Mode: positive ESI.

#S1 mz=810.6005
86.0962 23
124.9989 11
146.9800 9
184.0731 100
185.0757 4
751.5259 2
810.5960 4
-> Ion C46H85NO8P+, likely [M+H]+ of C46H84NO8P; structure open. Class: Glycerophospholipids. Estimated probability 0.93. Retention time: 8.6 min.
Assigned peaks: 86.0962 C5H12N+; 810.5960 C46H85NO8P+ precursor

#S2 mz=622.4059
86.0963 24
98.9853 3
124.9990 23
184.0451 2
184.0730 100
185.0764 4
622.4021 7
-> Ion C31H61NO9P+, likely [M]+ of C31H61NO9P; structure open. Class: Glycerophospholipids. Estimated probability 0.95. Retention time: 8.8 min.
Assigned peaks: 86.0963 C5H12N+; 622.4021 C31H61NO9P+ precursor

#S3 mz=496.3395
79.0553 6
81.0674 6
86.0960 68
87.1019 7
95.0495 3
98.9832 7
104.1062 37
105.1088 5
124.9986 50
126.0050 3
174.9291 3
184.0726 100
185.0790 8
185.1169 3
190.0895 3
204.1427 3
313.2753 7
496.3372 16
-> LPC 16:0, C24H50NO7P, [M+H]+; lysophosphatidylcholine by its class-specific fragments. Retention time: 8.8 min.
Assigned peaks: 79.0553 C6H7+; 86.0960 C5H12N+; 98.9832 H4O4P+; 104.1062 C5H14NO+; 185.0790 C9H13O4+; 496.3372 C24H51NO7P+ precursor

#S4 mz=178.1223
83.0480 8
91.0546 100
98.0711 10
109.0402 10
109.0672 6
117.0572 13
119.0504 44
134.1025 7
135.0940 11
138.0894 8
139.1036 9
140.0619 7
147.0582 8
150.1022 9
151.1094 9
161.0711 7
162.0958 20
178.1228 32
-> Ion C11H16NO+, likely [M+H]+ of C11H15NO; structure open. Estimated probability 0.93. Retention time: 8.5 min.
Assigned peaks: 83.0480 C5H7O+; 91.0546 C7H7+; 138.0894 C8H12NO+; 151.1094 C10H15O+; 178.1228 C11H16NO+ precursor

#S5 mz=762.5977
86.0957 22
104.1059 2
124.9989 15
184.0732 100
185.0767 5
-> phosphatidylcholine; PC 34:0; C42H84NO8P; [M+H]+. Retention time: 8.6 min.
Assigned peaks: 86.0957 C5H12N+

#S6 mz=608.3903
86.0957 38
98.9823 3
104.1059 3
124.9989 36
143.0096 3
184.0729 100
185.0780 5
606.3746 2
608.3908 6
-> Ion C30H59NO9P+, likely [M+H]+ of C30H58NO9P; structure open. Class: Glycerophospholipids. Estimated probability 0.95. Retention time: 8.7 min.
Assigned peaks: 86.0957 C5H12N+; 608.3908 C30H59NO9P+ precursor

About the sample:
Species: Mus musculus
Instrument: maXis
Preparation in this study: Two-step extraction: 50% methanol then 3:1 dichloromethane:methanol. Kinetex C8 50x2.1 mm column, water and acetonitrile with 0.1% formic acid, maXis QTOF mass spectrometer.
Material: heart tissue
Health: uninfected control
Title: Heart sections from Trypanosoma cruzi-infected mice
